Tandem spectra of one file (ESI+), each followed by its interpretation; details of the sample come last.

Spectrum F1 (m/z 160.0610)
86.060	83	C4H8NO+ loss of C2H2O3
88.038	187	C3H6NO2+ loss of C3H4O2
102.054	39	C4H8NO2+ loss of C2H2O2
114.056	127	C5H8NO2+ loss of CH2O2
115.055	30
132.066	802	C5H10NO3+ loss of CO
160.061	999	C6H10NO4+ precursor
-> Composition C6H10NO4+; not identified further. May be an in-source fragment. Retention 0.4 min.

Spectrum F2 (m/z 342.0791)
118.998	100
168.069	93
203.038	222
205.038	71
217.072	53
220.974	89
247.070	73
273.040	78
278.055	76
289.105	38
297.064	107
321.115	62
324.071	369	C18H12ClFN3+ loss of H2O
324.192	45
325.079	105
326.065	142
327.072	78
338.012	69
342.081	999	C18H14ClFN3O+ precursor
-> Level 3: C18H13ClFN3O | [M+H]+ | alpha-Hydroxymidazolam or isomer | OCc1ncc2n1-c1ccc(Cl)cc1C(c1ccccc1F)=NC2. Retention 3.0 min.

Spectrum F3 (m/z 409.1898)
142.065	51	C10H8N+
144.080	104	C10H10N+
146.061	40
159.092	117	C10H11N2+
188.072	630	C11H10NO2+
189.071	181	C15H9+
205.098	999	C11H13N2O2+
206.098	67	C15H12N+
225.900	46
358.966	51
365.992	40
368.836	44
-> Composition C22H25N4O4+; not identified further. Likely class: Indoles and derivatives. Retention 1.4 min.

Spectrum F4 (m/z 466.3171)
173.134	32	C13H17+
199.149	44	C15H19+
209.133	59	C16H17+
213.163	83	C16H21+
227.142	65	C16H19O+
291.124	60
293.228	34
319.241	62	C24H31+
337.254	335	C24H33O+
338.255	101
412.287	999	C26H38NO3+ loss of 3 H2O
413.290	273
414.291	46
430.296	401	C26H40NO4+ loss of 2 H2O
431.299	135
432.304	36
448.306	98	C26H42NO5+ loss of H2O
449.310	66
466.316	71	C26H44NO6+ precursor
-> glycocholic acid, C26H43NO6, [M+H]+, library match (level 2). SMILES CC12CCC(O)CC1CC(O)C1C2CC(O)C2(C)C(C(C)CCC(=O)NCC(=O)O)CCC12. (Lipids and lipid-like molecules / Steroids and steroid derivatives). Retention 3.4 min.

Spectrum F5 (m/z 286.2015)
83.049	29	C5H7O+
83.084	32	C6H11+
85.029	241	C4H5O2+
135.116	31	C10H15+
144.098	59
175.040	28
225.890	48
227.132	159
240.914	37
286.201	999	C15H28NO4+ precursor
-> Composition C15H28NO4+; not identified further. Likely class: Fatty Acyls. Retention 2.9 min.

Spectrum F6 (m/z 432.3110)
83.084	75	C6H11+
121.096	73
147.116	105	C11H15+
160.940	62
163.118	75
203.180	84	C15H23+
238.142	180	C13H20NO3+
254.201	96
258.164	98
258.193	68
262.083	91
265.981	66
294.203	64	C17H28NO3+
297.266	89
310.976	68
322.260	64
339.271	178	C24H35O+ loss of C2H7NO3
358.229	64
406.130	121
414.302	999	C26H40NO3+ loss of H2O
414.346	68
415.311	463
-> Composition C26H42NO4+; not identified further. Retention 3.7 min.

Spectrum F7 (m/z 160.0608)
86.061	58	C4H8NO+ loss of C2H2O3
88.039	151	C3H6NO2+ loss of C3H4O2
104.075	35
114.055	189	C5H8NO2+ loss of CH2O2
132.066	716	C5H10NO3+ loss of CO
133.067	25
160.061	999	C6H10NO4+ precursor
-> Composition C6H10NO4+; not identified further. May be an in-source fragment. Retention 0.3 min.

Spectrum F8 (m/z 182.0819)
119.050	74	C8H7O+ loss of CH5NO2
123.044	277	C7H7O2+ loss of C2H5NO
124.049	31
136.075	999	C8H10NO+ loss of CH2O2
137.080	76
147.044	158	C9H7O2+ loss of H2O + NH3
165.055	996	C9H9O3+ loss of NH3
166.057	55
182.081	485	C9H12NO3+ precursor
-> C9H11NO3, seen as [M+H]+. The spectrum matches Tyrosine, NC(Cc1ccc(O)cc1)C(=O)O (MSI level 2). Class: Carboxylic acids and derivatives. Retention 0.4 min.

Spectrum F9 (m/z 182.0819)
119.049	119	C8H7O+ loss of CH5NO2
123.044	196	C7H7O2+ loss of C2H5NO
136.076	999	C8H10NO+ loss of CH2O2
137.079	56
147.042	122	C9H7O2+ loss of H2O + NH3
165.055	669	C9H9O3+ loss of NH3
166.058	44
182.082	361	C9H12NO3+ precursor
-> Tyrosine, C9H11NO3, [M+H]+, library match (level 2). SMILES NC(Cc1ccc(O)cc1)C(=O)O. Belongs to Carboxylic acids and derivatives. Retention 0.4 min.

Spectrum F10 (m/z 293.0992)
132.066	324	C5H10NO3+
160.061	999	C6H10NO4+ (piece *CCN(CC(=O)O)CC(=O)O)
161.064	78
247.095	37	C9H15N2O6+ loss of CH2O2
293.099	317	C10H17N2O8+ precursor
-> Putatively EDTA (C10H16N2O8, [M+H]+): O=C(O)CN(CCN(CC(=O)O)CC(=O)O)CC(=O)O. (Organic acids and derivatives > Carboxylic acids and derivatives). Retention 0.3 min.

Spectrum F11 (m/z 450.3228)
76.038	39	C2H6NO2+
215.181	48	C16H23+
229.163	32
241.196	43
255.215	39
264.160	45
294.209	35
304.194	32
321.258	36	C24H33+
339.272	82	C24H35O+
340.272	43
414.301	999	C26H40NO3+ loss of 2 H2O
415.306	274
432.316	265
433.316	87
-> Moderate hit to Glycoursodeoxycholic acid, C(=O)(CCC(C)C1CCC2C3C(O)CC4CC(O)CCC4(C)C3CCC12C)NCC(=O)O; C26H43NO5 as [M+H]+. The formula is firmer than the structure. Ambiguous: Glycohyodeoxycholic acid (CC(CCC(=O)NCC(=O)O)C1CCC2C3CC(O)C4CC(O)CCC4(C)C3CCC12C) fits too. (Lipids and lipid-like molecules / Steroids and steroid derivatives). Retention 3.7 min.

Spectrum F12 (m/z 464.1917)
137.059	33
175.074	40
203.073	392
204.075	83
288.161	999	C17H22NO3+
289.164	210
464.193	757	C23H30NO9+ precursor
-> C23H30NO9+; most likely C23H29NO9 as [M+H]+. No structure assigned. Likely class: Organooxygen compounds. Retention 3.0 min.
Candidates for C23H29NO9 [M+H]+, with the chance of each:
  COc1cc(C=CC=CC(=O)N2CCCCC2)ccc1OC1OC(C(=O)O)C(O)C(O)C1O (in silico), p=21%
  COc1ccc(C=CC=CC(=O)N2CCCCC2)cc1OC1OC(C(=O)O)C(O)C(O)C1O (in silico), p=3%
  other, p=76%

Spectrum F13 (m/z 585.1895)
160.061	260	C6H10NO4+
293.099	999
294.102	132
-> Composition C20H33N4O16+; not identified further. Likely class: Carboxylic acids and derivatives. Retention 0.3 min.

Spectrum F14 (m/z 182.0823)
119.047	101	C8H7O+ loss of CH5NO2
123.044	140	C7H7O2+ loss of C2H5NO
136.075	999	C8H10NO+ loss of CH2O2
137.080	84
147.044	147	C9H7O2+ loss of H2O + NH3
165.055	936	C9H9O3+ loss of NH3
182.081	324	C9H12NO3+ precursor
-> Level 2: Tyrosine | C9H11NO3 | [M+H]+ | NC(Cc1ccc(O)cc1)C(=O)O. (Carboxylic acids and derivatives). Retention 0.4 min.

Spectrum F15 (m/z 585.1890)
132.067	44	C5H10NO3+
160.061	353	C6H10NO4+
161.063	31
293.099	999
294.102	112
-> Composition C20H33N4O16+; not identified further. Likely class: Carboxylic acids and derivatives. Retention 0.3 min.

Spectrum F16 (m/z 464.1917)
137.060	63	C8H9O2+
161.136	37
203.071	224	C12H11O3+
204.077	46
255.212	38
288.160	999	C17H22NO3+
289.166	127
298.130	32
388.076	37
464.192	434	C23H30NO9+ precursor
-> C23H30NO9+; most likely C23H29NO9 as [M+H]+. No structure assigned. Likely class: Organooxygen compounds. Retention 3.1 min.
Candidates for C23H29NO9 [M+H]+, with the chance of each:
  COc1cc(C=CC=CC(=O)N2CCCCC2)ccc1OC1OC(C(=O)O)C(O)C(O)C1O (in silico), p=20%
  other, p=80%

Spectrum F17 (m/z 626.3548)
85.068	32
229.211	32
231.186	32
292.189	38
304.195	37
323.259	32
339.263	46
381.312	46	C27H41O+
414.302	999	C26H40NO3+
415.302	217
432.311	545	C26H42NO4+
433.314	160
450.321	253	C26H44NO5+
451.330	42	C23H47O8+
590.340	55
623.035	602
624.031	170
626.355	51	C32H52NO11+ precursor
-> C32H52NO11+; most likely C32H51NO11 as [M+H]+. No structure assigned. Likely class: Steroids and steroid derivatives. Retention 3.4 min.
Candidates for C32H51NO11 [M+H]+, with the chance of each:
  Glycochenodeoxycholic acid 3-glucuronide, CC(CCC(=O)NCC(=O)O)C1CCC2C3C(O)CC4CC(OC5OC(C(=O)O)C(O)C(O)C5O)CCC4(C)C3CCC12C, p=23%
  CC(CCC(=O)NCC(=O)O)C1CCC2C3CCC4CC(OC5OC(C(=O)O)C(O)C(O)C5O)CCC4(C)C3CC(O)C12C (in silico), p=8%
  other, p=69%

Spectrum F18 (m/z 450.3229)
135.082	46	C9H11O+
158.083	65
177.134	46
187.146	56	C14H19+
189.161	33
201.168	31
205.107	32
212.128	38
215.180	44	C16H23+
217.118	30
229.165	35
321.260	55
322.269	40
339.272	242	C24H35O+
340.275	80
396.288	34
414.246	36
414.302	999	C26H40NO3+ loss of 2 H2O
415.307	231
416.302	62
432.305	159
433.319	62
-> [M+H]+ of C26H43NO5: Glycoursodeoxycholic acid, CC(CCC(=O)NCC(=O)O)C1CCC2C3C(O)CC4CC(O)CCC4(C)C3CCC12C, or an isomer much like it. Likely class: Steroids and steroid derivatives. Retention 3.7 min.

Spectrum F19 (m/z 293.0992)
132.066	307	C5H10NO3+
160.061	999	C6H10NO4+ (piece *CCN(CC(=O)O)CC(=O)O)
161.064	71
247.094	55	C9H15N2O6+ loss of CH2O2
293.099	341	C10H17N2O8+ precursor
-> C10H16N2O8, seen as [M+H]+. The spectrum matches EDTA, O=C(O)CN(CCN(CC(=O)O)CC(=O)O)CC(=O)O (MSI level 2). Belongs to Carboxylic acids and derivatives. Retention 0.3 min.

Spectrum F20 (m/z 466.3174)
158.081	47	C7H12NO3+ (piece *C(C)CCC(=O)NCC(=O)O)
159.117	37	C12H15+
198.114	47	C10H16NO3+
227.142	39	C16H19O+
291.123	146
319.242	80	C24H31+
337.255	325
338.251	65
412.286	999	C26H38NO3+ loss of 3 H2O
413.289	247
414.301	38
430.296	497	C26H40NO4+ loss of 2 H2O
431.301	120
448.306	161	C26H42NO5+ loss of H2O
466.318	70	C26H44NO6+ precursor
-> [M+H]+, C26H43NO6, CC(CCC(=O)NCC(=O)O)C1CCC2C3C(O)CC4CC(O)CCC4(C)C3CC(O)C12C, glycocholic acid [level 2]. (Lipids and lipid-like molecules / Steroids and steroid derivatives). Retention 3.4 min.

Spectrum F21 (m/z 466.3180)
145.106	37
157.100	39	C12H13+
158.080	46	C7H12NO3+
159.116	61	C12H15+
173.024	35
198.111	34	C10H16NO3+
209.128	42
211.144	47
212.126	39
227.179	53	C17H23+
231.173	40
295.245	46
319.241	143	C24H31+
320.247	53
337.254	312	C24H33O+
338.258	56
412.286	999	C26H38NO3+ loss of 3 H2O
413.292	293
414.285	39
430.298	383	C26H40NO4+ loss of 2 H2O
431.301	139
448.307	119	C26H42NO5+ loss of H2O
-> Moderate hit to glycocholic acid, CC(CCC(=O)NCC(=O)O)C1CCC2C3C(O)CC4CC(O)CCC4(C)C3CC(O)C12C; C26H43NO6 as [M+H]+. The formula is firmer than the structure. Compound class: Lipids and lipid-like molecules / Steroids and steroid derivatives. Retention 3.4 min.

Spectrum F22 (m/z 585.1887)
160.061	192	C6H10NO4+
293.099	999
294.102	113
-> Composition C20H33N4O16+; not identified further. Likely class: Carboxylic acids and derivatives. Retention 0.3 min.

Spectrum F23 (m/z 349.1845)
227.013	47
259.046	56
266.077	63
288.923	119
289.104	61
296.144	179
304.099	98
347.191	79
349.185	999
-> Unknown. Retention 2.3 min.

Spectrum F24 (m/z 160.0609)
86.059	69	C4H8NO+ loss of C2H2O3
88.038	246	C3H6NO2+ loss of C3H4O2
102.055	39
104.070	36
114.056	310	C5H8NO2+ loss of CH2O2
132.066	973	C5H10NO3+ loss of CO
160.062	999	C6H10NO4+ precursor
-> Composition C6H10NO4+; not identified further. May be an in-source fragment. Retention 0.3 min.

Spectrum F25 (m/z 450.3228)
133.099	30
189.167	42
201.167	42
215.180	33	C16H23+
321.258	37	C24H33+
339.271	129	C24H35O+
414.301	999	C26H40NO3+ loss of 2 H2O
415.305	199
416.307	48
432.315	256	C26H42NO4+ loss of H2O
433.314	54
-> [M+H]+, C26H43NO5, CC(CCC(=O)NCC(=O)O)C1CCC2C3C(O)CC4CC(O)CCC4(C)C3CCC12C, Glycoursodeoxycholic acid [level 2] The spectrum does not separate it from Glycohyodeoxycholic acid (CC(CCC(=O)NCC(=O)O)C1CCC2C3CC(O)C4CC(O)CCC4(C)C3CCC12C). (Lipids and lipid-like molecules > Steroids and steroid derivatives). Retention 3.7 min.

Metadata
Sample origin: Homo sapiens
MS platform: maXis
Preparation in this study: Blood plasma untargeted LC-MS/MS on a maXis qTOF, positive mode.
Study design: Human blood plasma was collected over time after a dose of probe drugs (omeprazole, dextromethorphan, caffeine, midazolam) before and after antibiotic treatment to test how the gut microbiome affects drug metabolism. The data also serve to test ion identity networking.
Method: LC-MS/MS positive mode maXis
Treatment: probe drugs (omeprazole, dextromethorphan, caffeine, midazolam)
Time: 060 min after dosing
Clinical group: before antibiotics
Material: blood plasma
Data set: INN - Drug Metabolism Blood
